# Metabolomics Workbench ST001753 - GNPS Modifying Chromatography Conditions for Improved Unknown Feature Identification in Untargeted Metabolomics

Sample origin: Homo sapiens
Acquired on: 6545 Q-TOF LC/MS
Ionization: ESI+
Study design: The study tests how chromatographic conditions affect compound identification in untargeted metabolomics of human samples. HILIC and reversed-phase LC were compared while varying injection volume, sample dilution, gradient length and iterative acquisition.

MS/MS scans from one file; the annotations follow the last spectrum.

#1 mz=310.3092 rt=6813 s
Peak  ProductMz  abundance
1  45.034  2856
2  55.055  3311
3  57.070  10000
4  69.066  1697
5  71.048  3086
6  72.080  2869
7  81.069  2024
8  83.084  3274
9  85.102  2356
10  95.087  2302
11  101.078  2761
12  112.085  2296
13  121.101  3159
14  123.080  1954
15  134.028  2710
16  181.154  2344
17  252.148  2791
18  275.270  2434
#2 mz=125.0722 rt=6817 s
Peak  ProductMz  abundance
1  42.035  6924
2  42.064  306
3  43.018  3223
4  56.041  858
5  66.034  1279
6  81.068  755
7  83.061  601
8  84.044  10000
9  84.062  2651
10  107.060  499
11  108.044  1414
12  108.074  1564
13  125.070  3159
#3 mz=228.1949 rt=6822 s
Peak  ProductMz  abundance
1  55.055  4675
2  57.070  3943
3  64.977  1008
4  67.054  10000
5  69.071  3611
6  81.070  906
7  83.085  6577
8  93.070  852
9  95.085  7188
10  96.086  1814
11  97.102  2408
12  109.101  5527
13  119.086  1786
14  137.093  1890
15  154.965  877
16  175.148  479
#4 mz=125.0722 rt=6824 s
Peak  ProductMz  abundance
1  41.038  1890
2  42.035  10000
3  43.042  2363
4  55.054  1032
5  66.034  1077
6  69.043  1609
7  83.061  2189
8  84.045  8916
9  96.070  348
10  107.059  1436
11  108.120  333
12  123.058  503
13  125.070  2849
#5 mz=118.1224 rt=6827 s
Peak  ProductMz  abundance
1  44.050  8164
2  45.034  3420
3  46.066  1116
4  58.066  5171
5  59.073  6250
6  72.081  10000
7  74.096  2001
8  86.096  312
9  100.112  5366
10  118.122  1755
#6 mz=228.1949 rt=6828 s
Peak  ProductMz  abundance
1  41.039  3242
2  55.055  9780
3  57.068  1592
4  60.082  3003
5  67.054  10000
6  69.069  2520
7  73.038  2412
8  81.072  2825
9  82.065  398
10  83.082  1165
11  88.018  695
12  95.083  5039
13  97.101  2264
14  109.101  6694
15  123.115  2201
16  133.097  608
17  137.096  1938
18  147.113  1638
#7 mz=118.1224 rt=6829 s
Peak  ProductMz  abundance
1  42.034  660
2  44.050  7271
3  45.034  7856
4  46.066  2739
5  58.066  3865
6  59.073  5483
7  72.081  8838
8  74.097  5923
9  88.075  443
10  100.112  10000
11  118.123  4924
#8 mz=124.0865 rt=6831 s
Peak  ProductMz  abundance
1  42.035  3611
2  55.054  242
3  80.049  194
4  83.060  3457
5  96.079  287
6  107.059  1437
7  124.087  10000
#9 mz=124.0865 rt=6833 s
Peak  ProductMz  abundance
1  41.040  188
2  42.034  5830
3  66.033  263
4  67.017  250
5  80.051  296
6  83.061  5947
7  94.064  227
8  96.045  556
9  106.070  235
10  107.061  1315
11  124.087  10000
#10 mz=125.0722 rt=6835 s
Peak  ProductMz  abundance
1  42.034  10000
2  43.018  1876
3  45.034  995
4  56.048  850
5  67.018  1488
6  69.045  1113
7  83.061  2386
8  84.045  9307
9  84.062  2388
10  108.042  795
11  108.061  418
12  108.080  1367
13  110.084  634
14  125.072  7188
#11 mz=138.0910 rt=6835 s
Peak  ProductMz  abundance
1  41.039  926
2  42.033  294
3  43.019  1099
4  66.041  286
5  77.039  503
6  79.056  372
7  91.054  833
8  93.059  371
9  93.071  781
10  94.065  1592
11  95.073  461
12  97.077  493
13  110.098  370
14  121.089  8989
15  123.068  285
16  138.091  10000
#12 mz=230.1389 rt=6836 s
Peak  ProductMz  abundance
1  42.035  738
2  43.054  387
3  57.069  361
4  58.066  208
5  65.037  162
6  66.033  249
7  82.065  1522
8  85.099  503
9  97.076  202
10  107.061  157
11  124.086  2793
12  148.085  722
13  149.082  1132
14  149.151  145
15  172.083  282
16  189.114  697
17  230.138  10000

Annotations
1 (310.3092): Ion formula C20H40NO+; adduct and structure open. Confidence 0.93.
Fragment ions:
- 123.080 C8H11O+
- 121.101 C9H13+
- 85.102 C6H13+
- 81.069 C6H9+
- 72.080 C4H10N+
- 71.048 C4H7O+
- 57.070 C4H9+
- 55.055 C4H7+
- 45.034 C2H5O+
2 (125.0722): Ion formula C6H9N2O+; adduct and structure open.
Fragment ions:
- 125.070 C6H9N2O+ (precursor)
- 108.044 C6H6NO+ (NH3 lost)
- 107.060 C6H7N2+ (H2O lost)
- 84.044 C4H6NO+ (C2H3N lost)
- 83.061 C4H7N2+ (C2H2O lost)
- 66.034 C4H4N+ (C2H5NO lost)
- 43.018 C2H3O+ (C4H6N2 lost)
- 42.035 C2H4N+ (C4H5NO lost)
3 (228.1949): Ion formula C13H26NO2+; adduct and structure open. Class: Fatty Acyls. Confidence 1.00.
Fragment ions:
- 175.148 C13H19+ (2 H2O + NH3 lost)
- 119.086 C9H11+
- 109.101 C8H13+
- 95.085 C7H11+
- 93.070 C7H9+
- 83.085 C6H11+
- 81.070 C6H9+
- 69.071 C5H9+
- 67.054 C5H7+
- 57.070 C4H9+
- 55.055 C4H7+
4 (125.0722): Ion formula C6H9N2O+; adduct and structure open.
Fragment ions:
- 125.070 C6H9N2O+ (precursor)
- 107.059 C6H7N2+ (H2O lost)
- 84.045 C4H6NO+ (C2H3N lost)
- 83.061 C4H7N2+ (C2H2O lost)
- 66.034 C4H4N+ (C2H5NO lost)
- 55.054 C4H7+ (C2H2N2O lost)
- 42.035 C2H4N+ (C4H5NO lost)
- 41.038 C3H5+ (C3H4N2O lost)
5 (118.1224): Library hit: N,N-Diethylethanolamine; C6H15NO; [M+H]+; C(O)CN(CC)CC. Stereochemistry is not determined.
Fragment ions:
- 118.122 C6H16NO+ (precursor)
- 100.112 C6H14N+ (H2O lost)
- 74.096 C4H12N+ (C2H4O lost)
- 72.081 C4H10N+ (C2H6O lost)
- 58.066 C3H8N+ (C3H8O lost)
- 46.066 C2H8N+ (C4H8O lost)
- 45.034 C2H5O+ (C4H11N lost)
- 44.050 C2H6N+ (C4H10O lost)
6 (228.1949): Ion formula C13H26NO2+; adduct and structure open. Confidence 1.00.
Fragment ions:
- 109.101 C8H13+
- 97.101 C7H13+
- 69.069 C5H9+
- 67.054 C5H7+
- 60.082 C3H10N+
- 55.055 C4H7+
- 41.039 C3H5+
Structure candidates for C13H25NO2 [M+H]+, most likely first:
- 13-aminotridec-8-enoic acid, NCCCCC=CCCCCCCC(=O)O, p=0.22
- 12-oxotridecanamide, CC(=O)CCCCCCCCCCC(N)=O, p=0.17
- something else, p=0.61
7 (118.1224): Putatively N,N-Diethylethanolamine (C6H15NO, [M+H]+): CCN(CC)CCO.
Fragment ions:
- 118.123 C6H16NO+ (precursor)
- 100.112 C6H14N+ (H2O lost)
- 74.097 C4H12N+ (C2H4O lost)
- 72.081 C4H10N+ (C2H6O lost)
- 58.066 C3H8N+ (C3H8O lost)
- 46.066 C2H8N+ (C4H8O lost)
- 45.034 C2H5O+ (C4H11N lost)
- 44.050 C2H6N+ (C4H10O lost)
8 (124.0865): Ion formula C6H10N3+; adduct and structure open.
Fragment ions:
- 124.087 C6H10N3+ (precursor)
- 83.060 C4H7N2+ (C2H3N lost)
- 80.049 C5H6N+ (CH4N2 lost)
- 55.054 C4H7+ (C2H3N3 lost)
- 42.035 C2H4N+ (C4H6N2 lost)
9 (124.0865): Ion formula C6H10N3+; adduct and structure open. May be an in-source fragment. Confidence 1.00.
Fragment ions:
- 124.087 C6H10N3+ (precursor)
- 107.061 C6H7N2+ (NH3 lost)
- 83.061 C4H7N2+ (C2H3N lost)
- 66.033 C4H4N+ (C2H6N2 lost)
- 42.034 C2H4N+ (C4H6N2 lost)
10 (125.0722): Ion formula C6H9N2O+; adduct and structure open.
Fragment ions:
- 125.072 C6H9N2O+ (precursor)
- 84.045 C4H6NO+ (C2H3N lost)
- 83.061 C4H7N2+ (C2H2O lost)
- 69.045 C3H5N2+ (C3H4O lost)
- 67.018 C4H3O+ (C2H6N2 lost)
- 56.048 C3H6N+ (C3H3NO lost)
- 45.034 C2H5O+ (C4H4N2 lost)
- 43.018 C2H3O+ (C4H6N2 lost)
- 42.034 C2H4N+ (C4H5NO lost)
11 (138.0910): Likely formula C8H11NO ([M+H]+, ion C8H12NO+). Confidence 0.72.
Fragment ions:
- 138.091 C8H12NO+ (precursor)
- 94.065 C6H8N+ (C2H4O lost)
- 93.071 C7H9+ (CH3NO lost)
- 91.054 C7H7+ (CH5NO lost)
- 77.039 C6H5+ (C2H7NO lost)
- 43.019 C2H3O+ (C6H9N lost)
- 41.039 C3H5+ (C5H7NO lost)
Structure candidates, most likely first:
- 2,4,6-Trimethylpyridine 1-oxide, Cc1cc(C)[n+]([O-])c(C)c1 as [M+H]+, p=0.25
- 1-hydroxy-2,4,5-trimethylpyridin-1-ium, Cc1cc(C)[n+](O)cc1C as [M]+, p=0.13
- 1-hydroxy-2,3,6-trimethylpyridin-1-ium, Cc1ccc(C)[n+](O)c1C as [M]+, p=0.09
- 1-hydroxy-2,3,4-trimethylpyridin-1-ium, Cc1cc[n+](O)c(C)c1C as [M]+, p=0.07
- 2,3,5-trimethyl-1-oxidopyridin-1-ium, Cc1cc(C)c(C)[n+]([O-])c1 as [M+H]+, p=0.04
- something else, p=0.42
12 (230.1389): Ion formula C12H16N5+; adduct and structure open. Confidence 0.94.
Fragment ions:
- 230.138 C12H16N5+ (precursor)
- 189.114 C10H13N4+ (C2H3N lost)
- 149.082 C7H9N4+ (C5H7N lost)
- 124.086 C6H10N3+
- 107.061 C6H7N2+
- 97.076 C5H9N2+
- 82.065 C5H8N+
- 66.033 C4H4N+
- 65.037 C5H5+
- 58.066 C3H8N+
- 57.069 C4H9+
- 43.054 C3H7+
- 42.035 C2H4N+
